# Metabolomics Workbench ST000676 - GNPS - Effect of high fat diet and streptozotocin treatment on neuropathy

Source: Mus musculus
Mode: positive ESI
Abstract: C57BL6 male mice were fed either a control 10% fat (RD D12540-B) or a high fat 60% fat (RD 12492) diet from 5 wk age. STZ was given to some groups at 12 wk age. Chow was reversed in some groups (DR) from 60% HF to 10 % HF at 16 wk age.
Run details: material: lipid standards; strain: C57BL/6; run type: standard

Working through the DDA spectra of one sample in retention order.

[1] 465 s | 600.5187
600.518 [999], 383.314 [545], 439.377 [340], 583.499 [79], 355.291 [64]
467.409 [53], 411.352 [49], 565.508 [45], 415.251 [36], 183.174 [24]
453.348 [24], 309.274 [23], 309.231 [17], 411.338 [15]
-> Level 3: TG 32:0 | C35H66O6 | [M+NH4]+. Only the total of carbons and double bonds is known.
Peak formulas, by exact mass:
- 183.174 = C12H23O+
- 383.314 = C23H43O4+
- 439.377 = C27H51O4+ loss of C8H19NO2
- 467.409 = C29H55O4+ loss of C6H15NO2
- 600.518 = C35H70NO6+ (precursor)

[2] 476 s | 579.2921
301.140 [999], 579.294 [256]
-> Composition C32H44NaO8+; not identified further.
Peak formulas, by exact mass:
- 301.140 = C16H22NaO4+
- 579.294 = C32H44NaO8+ (precursor)

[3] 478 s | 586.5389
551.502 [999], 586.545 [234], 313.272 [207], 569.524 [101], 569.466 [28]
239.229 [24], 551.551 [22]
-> Fragments are those of a diacylglycerol. Mass fits DG 16:0_16:0, C35H68O5, as [M+NH4]+.
Peak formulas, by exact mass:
- 313.272 = C19H37O3+
- 551.502 = C35H67O4+ loss of H2O + NH3
- 586.545 = C35H72NO5+ (precursor)

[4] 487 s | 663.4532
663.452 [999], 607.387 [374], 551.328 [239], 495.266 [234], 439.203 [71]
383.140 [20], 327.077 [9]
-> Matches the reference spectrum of Tris(2,4-di-tert-butylphenyl)phosphate. Formula C42H63O4P, ion [M+H]+, structure CC(C)(C)c1ccc(OP(=O)(Oc2ccc(C(C)(C)C)cc2C(C)(C)C)Oc2ccc(C(C)(C)C)cc2C(C)(C)C)c(C(C)(C)C)c1.
Peak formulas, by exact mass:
- 383.140 = C22H24O4P+
- 439.203 = C26H32O4P+
- 495.266 = C30H40O4P+ loss of C12H24
- 551.328 = C34H48O4P+ loss of C8H16
- 607.387 = C38H56O4P+ loss of C4H8
- 663.452 = C42H64O4P+ (precursor)

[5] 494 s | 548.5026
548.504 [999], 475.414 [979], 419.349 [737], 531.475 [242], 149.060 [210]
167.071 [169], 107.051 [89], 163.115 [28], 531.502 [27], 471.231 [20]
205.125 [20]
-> Composition C35H66NO3+; not identified further.
Peak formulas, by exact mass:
- 149.060 = C9H9O2+
- 167.071 = C9H11O3+
- 419.349 = C27H47O3+ loss of C8H19N
- 475.414 = C31H55O3+ loss of C4H11N
- 531.475 = C35H63O3+ loss of NH3
- 548.504 = C35H66NO3+ (precursor)

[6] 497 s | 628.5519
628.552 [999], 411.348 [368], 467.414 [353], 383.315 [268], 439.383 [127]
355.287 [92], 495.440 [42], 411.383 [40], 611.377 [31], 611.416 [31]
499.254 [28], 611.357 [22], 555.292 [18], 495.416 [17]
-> Lipid: TG 34:0 (C37H70O6, [M+NH4]+). Sum composition; the individual chains are not resolved.
Peak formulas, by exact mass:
- 383.315 = C23H43O4+
- 411.348 = C25H47O4+
- 411.383 = C26H51O3+
- 495.440 = C31H59O4+ loss of C6H15NO2
- 628.552 = C37H74NO6+ (precursor)

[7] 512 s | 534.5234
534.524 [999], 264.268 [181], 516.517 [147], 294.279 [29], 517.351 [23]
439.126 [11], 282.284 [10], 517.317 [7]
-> Head-group and chain ions give ceramide: Cer 18:1;O2/17:0, C35H69NO3, [M+H-H2O]+.
Peak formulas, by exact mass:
- 264.268 = C18H34N+
- 294.279 = C19H36NO+
- 534.524 = C35H68NO2+ (precursor)

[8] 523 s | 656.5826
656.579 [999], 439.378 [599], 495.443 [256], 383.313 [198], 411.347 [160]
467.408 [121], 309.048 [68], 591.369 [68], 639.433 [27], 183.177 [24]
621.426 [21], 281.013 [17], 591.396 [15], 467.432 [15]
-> Lipid: TG 36:0 (C39H74O6, [M+NH4]+). Sum composition; the individual chains are not resolved.
Peak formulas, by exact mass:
- 383.313 = C23H43O4+
- 411.347 = C25H47O4+
- 439.378 = C27H51O4+
- 467.408 = C29H55O4+ loss of C10H23NO2
- 656.579 = C39H78NO6+ (precursor)
